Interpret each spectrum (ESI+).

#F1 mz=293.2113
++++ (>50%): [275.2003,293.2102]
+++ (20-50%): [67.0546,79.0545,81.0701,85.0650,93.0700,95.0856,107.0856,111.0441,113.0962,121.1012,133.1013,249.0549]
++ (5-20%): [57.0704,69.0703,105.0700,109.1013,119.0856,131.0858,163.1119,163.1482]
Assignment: Ion formula C18H29O3+; adduct and structure open. Retention 269 s.
Fragment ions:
  293.2102 C18H29O3+ precursor
  275.2003 C18H27O2+ (loss of H2O)
  163.1482 C12H19+
  163.1119 C11H15O+
  133.1013 C10H13+
  131.0858 C10H11+
  121.1012 C9H13+
  119.0856 C9H11+
  113.0962 C7H13O+
  111.0441 C6H7O2+
  109.1013 C8H13+
  107.0856 C8H11+
  105.0700 C8H9+
  95.0856 C7H11+
  93.0700 C7H9+
  85.0650 C5H9O+
  81.0701 C6H9+
  79.0545 C6H7+
  69.0703 C5H9+
  67.0546 C5H7+
  57.0704 C4H9+

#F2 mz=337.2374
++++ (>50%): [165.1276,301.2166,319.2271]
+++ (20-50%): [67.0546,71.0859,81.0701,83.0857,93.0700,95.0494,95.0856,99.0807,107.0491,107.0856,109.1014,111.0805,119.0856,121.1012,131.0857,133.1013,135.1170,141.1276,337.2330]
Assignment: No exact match. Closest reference: FA 18:2;O3 ([M+H-2H2O]+ 293.2111), shifted by +44.0262 (+C2H4O). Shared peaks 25, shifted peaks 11. Ion formula C20H33O4+. Treat the relationship as a lead only. Retention 279 s.
Fragment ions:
  319.2271 C20H31O3+ (loss of H2O)
  301.2166 C20H29O2+ (loss of 2 H2O)
  165.1276 C11H17O+
  141.1276 C9H17O+
  135.1170 C10H15+
  133.1013 C10H13+
  131.0857 C10H11+
  121.1012 C9H13+
  119.0856 C9H11+
  111.0805 C7H11O+
  109.1014 C8H13+
  107.0856 C8H11+
  107.0491 C7H7O+
  99.0807 C6H11O+
  95.0856 C7H11+
  95.0494 C6H7O+
  93.0700 C7H9+
  83.0857 C6H11+
  81.0701 C6H9+
  67.0546 C5H7+

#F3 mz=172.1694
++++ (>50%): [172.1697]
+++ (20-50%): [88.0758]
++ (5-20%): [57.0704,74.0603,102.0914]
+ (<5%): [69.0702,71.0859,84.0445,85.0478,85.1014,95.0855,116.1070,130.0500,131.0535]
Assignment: Ion formula C10H22NO+; adduct and structure open. Class: Fatty Acyls. Retention 272 s.
Fragment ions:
  172.1697 C10H22NO+ precursor
  116.1070 C6H14NO+ (loss of C4H8)
  102.0914 C5H12NO+ (loss of C5H10)
  95.0855 C7H11+ (loss of C3H11NO)
  88.0758 C4H10NO+ (loss of C6H12)
  85.1014 C6H13+ (loss of C4H9NO)
  74.0603 C3H8NO+ (loss of C7H14)
  71.0859 C5H11+
  69.0702 C5H9+
  57.0704 C4H9+

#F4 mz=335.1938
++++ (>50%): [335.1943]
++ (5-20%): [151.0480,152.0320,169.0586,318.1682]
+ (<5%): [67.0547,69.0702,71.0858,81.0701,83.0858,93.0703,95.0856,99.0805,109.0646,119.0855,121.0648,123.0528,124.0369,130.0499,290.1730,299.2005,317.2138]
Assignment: Ion formula C16H28N2NaO4+; adduct and structure open. This ion alone may not settle the call. Retention 274 s.
Fragment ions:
  335.1943 C16H28N2NaO4+ precursor
  318.1682 C16H25NNaO4+ (loss of NH3)
  290.1730 C15H25NNaO3+ (loss of CH3NO)
  169.0586 C5H10N2NaO3+
  152.0320 C5H7NNaO3+
  151.0480 C5H8N2NaO2+
  130.0499 C5H8NO3+
  124.0369 C4H7NNaO2+
  123.0528 C4H8N2NaO+
  121.0648 C8H9O+
  119.0855 C9H11+
  109.0646 C7H9O+
  99.0805 C6H11O+
  95.0856 C7H11+
  93.0703 C7H9+
  83.0858 C6H11+
  81.0701 C6H9+
  71.0858 C5H11+
  69.0702 C5H9+
  67.0547 C5H7+

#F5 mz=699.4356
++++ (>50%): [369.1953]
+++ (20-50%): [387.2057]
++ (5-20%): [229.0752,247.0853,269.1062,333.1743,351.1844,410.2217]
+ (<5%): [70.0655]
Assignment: Unknown. Retention 267 s.

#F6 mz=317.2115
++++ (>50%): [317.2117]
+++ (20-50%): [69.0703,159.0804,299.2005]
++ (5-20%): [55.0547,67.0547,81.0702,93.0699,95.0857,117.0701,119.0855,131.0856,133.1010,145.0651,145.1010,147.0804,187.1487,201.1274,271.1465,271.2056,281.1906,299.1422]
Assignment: Ion formula C20H29O3+; adduct and structure open. Retention 277 s.
Fragment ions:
  317.2117 C20H29O3+ precursor
  299.2005 C20H27O2+ (loss of H2O)
  281.1906 C20H25O+ (loss of 2 H2O)
  271.2056 C19H27O+ (loss of CH2O2)
  201.1274 C14H17O+
  187.1487 C14H19+
  159.0804 C11H11O+
  147.0804 C10H11O+
  145.1010 C11H13+
  145.0651 C10H9O+
  133.1010 C10H13+
  131.0856 C10H11+
  119.0855 C9H11+
  117.0701 C9H9+
  95.0857 C7H11+
  93.0699 C7H9+
  81.0702 C6H9+
  69.0703 C5H9+
  67.0547 C5H7+
  55.0547 C4H7+

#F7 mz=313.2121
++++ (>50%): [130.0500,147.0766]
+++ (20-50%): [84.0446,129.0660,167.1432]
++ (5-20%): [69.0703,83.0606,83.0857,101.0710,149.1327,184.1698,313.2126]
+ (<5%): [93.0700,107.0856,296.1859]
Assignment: Ion formula C16H29N2O4+; adduct and structure open. Class: Carboxylic acids and derivatives. Retention 274 s.
Fragment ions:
  313.2126 C16H29N2O4+ precursor
  296.1859 C16H26NO4+ (loss of NH3)
  184.1698 C11H22NO+
  167.1432 C11H19O+
  149.1327 C11H17+
  147.0766 C5H11N2O3+
  130.0500 C5H8NO3+
  129.0660 C5H9N2O2+
  107.0856 C8H11+
  101.0710 C4H9N2O+
  93.0700 C7H9+
  84.0446 C4H6NO+
  83.0857 C6H11+
  83.0606 C4H7N2+
  69.0703 C5H9+

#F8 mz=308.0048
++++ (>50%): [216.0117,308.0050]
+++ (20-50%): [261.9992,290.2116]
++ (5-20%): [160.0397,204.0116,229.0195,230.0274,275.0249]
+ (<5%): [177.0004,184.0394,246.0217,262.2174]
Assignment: Likely formula C13H9NO4S2 ([M+H]+, ion C13H10NO4S2+). Retention 269 s.
Fragment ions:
  308.0050 C13H10NO4S2+ precursor
  275.0249 C13H9NO4S+•
  261.9992 C12H8NO2S2+ (loss of CH2O2)
  246.0217 C12H8NO3S+ (loss of CH2OS)
  230.0274 C12H8NO2S+ (loss of CH2O2S)
  229.0195 C12H7NO2S+•
  216.0117 C11H6NO2S+ (loss of C2H4O2S)
  204.0116 C10H6NO2S+
  184.0394 C11H6NO2+
  177.0004 C9H5O2S+
  160.0397 C9H6NO2+

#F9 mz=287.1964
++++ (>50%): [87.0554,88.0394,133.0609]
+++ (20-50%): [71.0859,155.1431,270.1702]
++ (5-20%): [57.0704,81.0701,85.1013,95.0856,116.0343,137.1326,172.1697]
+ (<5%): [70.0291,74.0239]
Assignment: Likely formula C14H26N2O4 ([M+H]+, ion C14H27N2O4+). Class: Carboxylic acids and derivatives. Retention 271 s.
Fragment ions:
  270.1702 C14H24NO4+ (loss of NH3)
  172.1697 C10H22NO+
  155.1431 C10H19O+
  137.1326 C10H17+
  133.0609 C4H9N2O3+
  116.0343 C4H6NO3+
  95.0856 C7H11+
  88.0394 C3H6NO2+
  87.0554 C3H7N2O+
  85.1013 C6H13+
  81.0701 C6H9+
  74.0239 C2H4NO2+
  71.0859 C5H11+
  70.0291 C3H4NO+
  57.0704 C4H9+
Possible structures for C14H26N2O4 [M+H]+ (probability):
  Asn-C10:0, CCCCCCCCCC(=O)NC(CC(N)=O)C(=O)O (in silico): 11%
  2-amino-4-(decanoylamino)-4-oxobutanoic acid, CCCCCCCCCC(=O)NC(=O)CC(N)C(=O)O: 3%
  none of these: 86%

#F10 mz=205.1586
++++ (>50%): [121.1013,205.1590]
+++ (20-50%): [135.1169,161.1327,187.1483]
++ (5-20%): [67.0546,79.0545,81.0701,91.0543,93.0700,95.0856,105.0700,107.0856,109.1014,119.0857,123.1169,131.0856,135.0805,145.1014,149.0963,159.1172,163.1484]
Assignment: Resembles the [M+H-2H2O]+ spectrum of 5-hydroxyculmorin (CC1(C)C(O)CCC2(C)C3C(O)CC2(C)C(O)C31, m/z 219.1743); the precursor differs by -CH2. 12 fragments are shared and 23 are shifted. That gives C14H21O+. The scaffold is a hypothesis. Retention 276 s.
Fragment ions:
  205.1590 C14H21O+ precursor
  187.1483 C14H19+ (loss of H2O)
  163.1484 C12H19+ (loss of C2H2O)
  161.1327 C12H17+ (loss of C2H4O)
  159.1172 C12H15+ (loss of C2H6O)
  149.0963 C10H13O+ (loss of C4H8)
  145.1014 C11H13+ (loss of C3H8O)
  135.1169 C10H15+ (loss of C4H6O)
  135.0805 C9H11O+ (loss of C5H10)
  131.0856 C10H11+ (loss of C4H10O)
  123.1169 C9H15+ (loss of C5H6O)
  121.1013 C9H13+ (loss of C5H8O)
  119.0857 C9H11+ (loss of C5H10O)
  109.1014 C8H13+ (loss of C6H8O)
  107.0856 C8H11+ (loss of C6H10O)
  105.0700 C8H9+
  95.0856 C7H11+
  93.0700 C7H9+
  91.0543 C7H7+
  81.0701 C6H9+
  79.0545 C6H7+
  67.0546 C5H7+

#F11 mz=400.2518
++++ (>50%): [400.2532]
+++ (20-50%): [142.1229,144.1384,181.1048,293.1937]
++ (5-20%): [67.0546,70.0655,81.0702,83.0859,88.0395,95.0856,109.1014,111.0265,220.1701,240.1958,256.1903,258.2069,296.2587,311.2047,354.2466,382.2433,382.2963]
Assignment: Ion formula probably C21H38NO4S+. Retention 279 s.
Fragment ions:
  400.2532 C21H38NO4S+ precursor
  354.2466 C20H36NO2S+ (loss of CH2O2)
  311.2047 C18H31O2S+ (loss of C3H7NO2)
  296.2587 C18H34NO2+
  293.1937 C18H29OS+
  258.2069 C14H28NO3+
  256.1903 C14H26NO3+
  240.1958 C14H26NO2+
  220.1701 C14H22NO+
  181.1048 C11H17S+
  144.1384 C8H18NO+
  142.1229 C8H16NO+
  111.0265 C6H7S+
  109.1014 C8H13+
  95.0856 C7H11+
  88.0395 C3H6NO2+
  83.0859 C6H11+
  81.0702 C6H9+
  70.0655 C4H8N+
  67.0546 C5H7+

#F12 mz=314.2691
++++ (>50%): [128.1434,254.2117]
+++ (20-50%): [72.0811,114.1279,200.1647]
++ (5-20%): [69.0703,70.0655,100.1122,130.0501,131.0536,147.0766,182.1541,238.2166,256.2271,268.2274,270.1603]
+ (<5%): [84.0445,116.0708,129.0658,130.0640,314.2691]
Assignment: Ion formula C18H36NO3+; adduct and structure open. Retention 270 s.
Fragment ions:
  314.2691 C18H36NO3+ precursor
  268.2274 C16H30NO2+ (loss of C2H6O)
  256.2271 C15H30NO2+ (loss of C3H6O)
  254.2117 C15H28NO2+ (loss of C3H8O)
  238.2166 C15H28NO+ (loss of C3H8O2)
  200.1647 C11H22NO2+
  182.1541 C11H20NO+
  130.0501 C5H8NO3+
  128.1434 C8H18N+
  116.0708 C5H10NO2+
  114.1279 C7H16N+
  100.1122 C6H14N+
  84.0445 C4H6NO+
  72.0811 C4H10N+
  70.0655 C4H8N+
  69.0703 C5H9+

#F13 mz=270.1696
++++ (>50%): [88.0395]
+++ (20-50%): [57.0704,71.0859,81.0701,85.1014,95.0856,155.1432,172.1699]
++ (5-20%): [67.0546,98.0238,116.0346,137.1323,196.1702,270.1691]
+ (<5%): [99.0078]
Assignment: Ion formula C14H24NO4+; adduct and structure open. Class: Carboxylic acids and derivatives. May be an in-source fragment of F9. Retention 273 s.
Fragment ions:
  270.1691 C14H24NO4+ precursor
  196.1702 C12H22NO+ (loss of C2H2O3)
  172.1699 C10H22NO+ (loss of C4H2O3)
  155.1432 C10H19O+
  137.1323 C10H17+
  116.0346 C4H6NO3+
  99.0078 C4H3O3+
  98.0238 C4H4NO2+
  95.0856 C7H11+
  88.0395 C3H6NO2+
  85.1014 C6H13+
  81.0701 C6H9+
  71.0859 C5H11+
  67.0546 C5H7+
  57.0704 C4H9+

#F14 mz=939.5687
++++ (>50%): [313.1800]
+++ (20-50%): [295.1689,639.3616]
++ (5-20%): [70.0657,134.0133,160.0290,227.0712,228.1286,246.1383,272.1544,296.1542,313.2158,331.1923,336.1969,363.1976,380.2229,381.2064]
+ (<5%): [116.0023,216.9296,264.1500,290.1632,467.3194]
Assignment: No annotation. Retention 275 s.

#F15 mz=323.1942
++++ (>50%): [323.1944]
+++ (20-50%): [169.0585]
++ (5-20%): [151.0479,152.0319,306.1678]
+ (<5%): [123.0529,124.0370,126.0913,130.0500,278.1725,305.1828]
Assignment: Likely formula C15H28N2O4 ([M+Na]+, ion C15H28N2NaO4+). Retention 270 s.
Fragment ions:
  323.1944 C15H28N2NaO4+ precursor
  306.1678 C15H25NNaO4+ (loss of NH3)
  278.1725 C14H25NNaO3+ (loss of CH3NO)
  169.0585 C5H10N2NaO3+
  152.0319 C5H7NNaO3+
  151.0479 C5H8N2NaO2+
  130.0500 C5H8NO3+
  126.0913 C7H12NO+
  124.0370 C4H7NNaO2+
  123.0529 C4H8N2NaO+
Possible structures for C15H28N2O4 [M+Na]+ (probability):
  Gln-C10:0, CCCCCCCCCC(=O)NC(CCC(N)=O)C(=O)O: 30%
  none of these: 70%

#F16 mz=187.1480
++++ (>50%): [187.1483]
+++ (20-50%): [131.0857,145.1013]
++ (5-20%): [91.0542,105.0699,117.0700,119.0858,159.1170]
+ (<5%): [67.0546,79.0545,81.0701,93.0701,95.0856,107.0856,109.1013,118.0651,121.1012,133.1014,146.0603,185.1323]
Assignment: Ion formula C14H19+; adduct and structure open. Retention 277 s.
Fragment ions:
  187.1483 C14H19+ precursor
  159.1170 C12H15+ (loss of C2H4)
  145.1013 C11H13+ (loss of C3H6)
  133.1014 C10H13+ (loss of C4H6)
  131.0857 C10H11+ (loss of C4H8)
  121.1012 C9H13+ (loss of C5H6)
  119.0858 C9H11+ (loss of C5H8)
  117.0700 C9H9+ (loss of C5H10)
  109.1013 C8H13+ (loss of C6H6)
  107.0856 C8H11+ (loss of C6H8)
  105.0699 C8H9+ (loss of C6H10)
  95.0856 C7H11+ (loss of C7H8)
  93.0701 C7H9+ (loss of C7H10)
  91.0542 C7H7+ (loss of C7H12)
  81.0701 C6H9+
  79.0545 C6H7+
  67.0546 C5H7+

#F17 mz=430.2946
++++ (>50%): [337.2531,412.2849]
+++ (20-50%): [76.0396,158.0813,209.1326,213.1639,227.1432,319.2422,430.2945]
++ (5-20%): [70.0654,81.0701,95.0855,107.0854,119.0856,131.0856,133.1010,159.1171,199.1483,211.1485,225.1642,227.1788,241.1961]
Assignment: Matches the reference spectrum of glycocholic acid. Formula C26H43NO6, ion [M+H-2H2O]+, structure CC(CCC(=O)NCC(=O)O)C1CCC2C3C(O)CC4CC(O)CCC4(C)C3CC(O)C12C. (Steroids and steroid derivatives). Retention 272 s.
Fragment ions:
  430.2945 C26H40NO4+ precursor
  412.2849 C26H38NO3+ (loss of H2O)
  337.2531 C24H33O+ (loss of C2H7NO3)
  319.2422 C24H31+
  241.1961 C18H25+
  227.1788 C17H23+
  227.1432 C16H19O+
  225.1642 C17H21+
  213.1639 C16H21+
  211.1485 C16H19+
  209.1326 C16H17+
  199.1483 C15H19+
  159.1171 C12H15+
  158.0813 C7H12NO3+
  133.1010 C10H13+
  131.0856 C10H11+
  119.0856 C9H11+
  107.0854 C8H11+
  95.0855 C7H11+
  81.0701 C6H9+
  76.0396 C2H6NO2+

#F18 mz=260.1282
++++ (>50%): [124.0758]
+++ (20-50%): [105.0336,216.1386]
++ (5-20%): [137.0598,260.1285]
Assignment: Ion formula C15H18NO3+; adduct and structure open. Retention 268 s.
Fragment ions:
  260.1285 C15H18NO3+ precursor
  216.1386 C14H18NO+ (loss of CO2)
  137.0598 C8H9O2+
  124.0758 C7H10NO+
  105.0336 C7H5O+

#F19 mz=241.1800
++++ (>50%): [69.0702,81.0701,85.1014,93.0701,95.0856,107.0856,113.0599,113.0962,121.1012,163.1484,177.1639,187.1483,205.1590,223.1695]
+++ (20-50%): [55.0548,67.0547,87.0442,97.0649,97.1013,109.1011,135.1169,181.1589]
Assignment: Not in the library, but it fragments like 2-(7-hydroxy-6-methyloctyl)-2H-furan-5-one (CC(O)C(C)CCCCCC1C=CC(=O)O1) offset by +14.0157 = +CH2. 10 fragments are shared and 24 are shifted. Likely C14H24O3, observed as [M+H]+. Treat the relationship as a lead only. Retention 276 s.
Fragment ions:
  223.1695 C14H23O2+ (loss of H2O)
  205.1590 C14H21O+ (loss of 2 H2O)
  187.1483 C14H19+ (loss of 3 H2O)
  177.1639 C13H21+ (loss of CH2O2 + H2O)
  163.1484 C12H19+ (loss of C2H6O3)
  135.1169 C10H15+
  121.1012 C9H13+
  109.1011 C8H13+
  107.0856 C8H11+
  97.1013 C7H13+
  95.0856 C7H11+
  93.0701 C7H9+
  81.0701 C6H9+
  69.0702 C5H9+
  67.0547 C5H7+
  55.0548 C4H7+

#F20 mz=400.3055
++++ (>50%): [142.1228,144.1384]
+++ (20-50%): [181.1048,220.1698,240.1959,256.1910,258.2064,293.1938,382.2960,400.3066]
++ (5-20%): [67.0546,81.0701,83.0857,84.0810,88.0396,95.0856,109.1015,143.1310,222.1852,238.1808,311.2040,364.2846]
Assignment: Formula C22H41NO5 ([M+H]+), rings plus double bonds: 3. No structure assigned. Retention 270 s.
Fragment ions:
  400.3066 C22H42NO5+ precursor
  382.2960 C22H40NO4+ (loss of H2O)
  364.2846 C22H38NO3+ (loss of 2 H2O)
  258.2064 C14H28NO3+
  256.1910 C14H26NO3+
  240.1959 C14H26NO2+
  238.1808 C14H24NO2+
  222.1852 C14H24NO+
  144.1384 C8H18NO+
  142.1228 C8H16NO+
  109.1015 C8H13+
  95.0856 C7H11+
  88.0396 C3H6NO2+
  84.0810 C5H10N+
  83.0857 C6H11+
  81.0701 C6H9+
  67.0546 C5H7+

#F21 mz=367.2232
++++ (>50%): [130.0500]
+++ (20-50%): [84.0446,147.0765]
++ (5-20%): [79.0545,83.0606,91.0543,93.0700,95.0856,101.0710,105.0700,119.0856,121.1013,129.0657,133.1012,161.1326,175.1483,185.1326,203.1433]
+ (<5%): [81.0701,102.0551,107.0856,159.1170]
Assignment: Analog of FA 11:2 amide of glutamine; mass difference +56.0262, +C3H4O. 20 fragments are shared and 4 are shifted. Ion C19H31N2O5+, neutral C19H30N2O5. The scaffold is a hypothesis. Retention 266 s.
Fragment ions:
  203.1433 C14H19O+
  147.0765 C5H11N2O3+
  133.1012 C10H13+
  130.0500 C5H8NO3+
  129.0657 C5H9N2O2+
  121.1013 C9H13+
  119.0856 C9H11+
  107.0856 C8H11+
  105.0700 C8H9+
  102.0551 C4H8NO2+
  101.0710 C4H9N2O+
  95.0856 C7H11+
  93.0700 C7H9+
  91.0543 C7H7+
  84.0446 C4H6NO+
  83.0606 C4H7N2+
  81.0701 C6H9+
  79.0545 C6H7+

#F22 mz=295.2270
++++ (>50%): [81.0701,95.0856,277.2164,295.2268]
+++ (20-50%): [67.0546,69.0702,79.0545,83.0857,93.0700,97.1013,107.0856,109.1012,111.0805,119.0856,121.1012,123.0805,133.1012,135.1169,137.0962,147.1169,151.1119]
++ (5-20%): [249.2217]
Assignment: Ion formula C18H31O3+; adduct and structure open. Retention 268 s.
Fragment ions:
  295.2268 C18H31O3+ precursor
  277.2164 C18H29O2+ (loss of H2O)
  249.2217 C17H29O+ (loss of CH2O2)
  151.1119 C10H15O+
  147.1169 C11H15+
  137.0962 C9H13O+
  135.1169 C10H15+
  133.1012 C10H13+
  123.0805 C8H11O+
  121.1012 C9H13+
  119.0856 C9H11+
  111.0805 C7H11O+
  109.1012 C8H13+
  107.0856 C8H11+
  97.1013 C7H13+
  95.0856 C7H11+
  93.0700 C7H9+
  83.0857 C6H11+
  81.0701 C6H9+
  79.0545 C6H7+
  69.0702 C5H9+
  67.0546 C5H7+

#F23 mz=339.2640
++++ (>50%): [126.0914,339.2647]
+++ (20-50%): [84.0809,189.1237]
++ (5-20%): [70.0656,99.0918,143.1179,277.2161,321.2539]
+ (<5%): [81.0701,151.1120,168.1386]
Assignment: Ion formula probably C19H35N2O3+. Retention 267 s.
Fragment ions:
  339.2647 C19H35N2O3+ precursor
  321.2539 C19H33N2O2+ (loss of H2O)
  277.2161 C18H29O2+ (loss of CH6N2O)
  189.1237 C8H17N2O3+
  168.1386 C10H18NO+
  151.1120 C10H15O+
  143.1179 C7H15N2O+
  126.0914 C7H12NO+
  99.0918 C5H11N2+
  84.0809 C5H10N+
  81.0701 C6H9+
  70.0656 C4H8N+
Possible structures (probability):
  2-acetamido-6-(undecanoylamino)hexanoic acid, CCCCCCCCCCC(=O)NCCCCC(NC(C)=O)C(=O)O as [M+H-H2O]+: 16%
  CCCCCCC=CC=CCNCCCCC(NC(C)=O)C(=O)O as [M+H]+ (in silico): 4%
  none of these: 80%

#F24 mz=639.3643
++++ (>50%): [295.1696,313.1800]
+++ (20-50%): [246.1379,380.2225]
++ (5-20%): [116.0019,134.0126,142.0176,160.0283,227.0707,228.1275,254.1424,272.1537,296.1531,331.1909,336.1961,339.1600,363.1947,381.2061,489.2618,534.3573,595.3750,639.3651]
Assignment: No annotation. Retention 274 s.

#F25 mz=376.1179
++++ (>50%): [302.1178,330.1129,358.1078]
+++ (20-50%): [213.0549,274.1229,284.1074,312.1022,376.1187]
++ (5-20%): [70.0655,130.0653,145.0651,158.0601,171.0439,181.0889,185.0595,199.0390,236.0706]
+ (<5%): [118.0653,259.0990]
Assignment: Ion formula C22H18NO5+; adduct and structure open. Retention 278 s.
Fragment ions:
  376.1187 C22H18NO5+ precursor
  358.1078 C22H16NO4+ (loss of H2O)
  330.1129 C21H16NO3+ (loss of CH2O2)
  312.1022 C21H14NO2+ (loss of CH2O2 + H2O)
  302.1178 C20H16NO2+ (loss of C2H2O3)
  284.1074 C20H14NO+ (loss of C2H4O4)
  274.1229 C19H16NO+
  236.0706 C15H10NO2+
  213.0549 C13H9O3+
  199.0390 C12H7O3+
  185.0595 C12H9O2+
  171.0439 C11H7O2+
  158.0601 C10H8NO+
  145.0651 C10H9O+
  130.0653 C9H8N+
  118.0653 C8H8N+
  70.0655 C4H8N+

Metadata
Species named by the depositors: Bacteria
Instrument: Q Exactive
Preparation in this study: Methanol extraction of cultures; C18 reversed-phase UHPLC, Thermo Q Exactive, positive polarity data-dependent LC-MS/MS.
Treatment: iron added
Strain: JB182
Data set: Cheese culture extracts 20190516
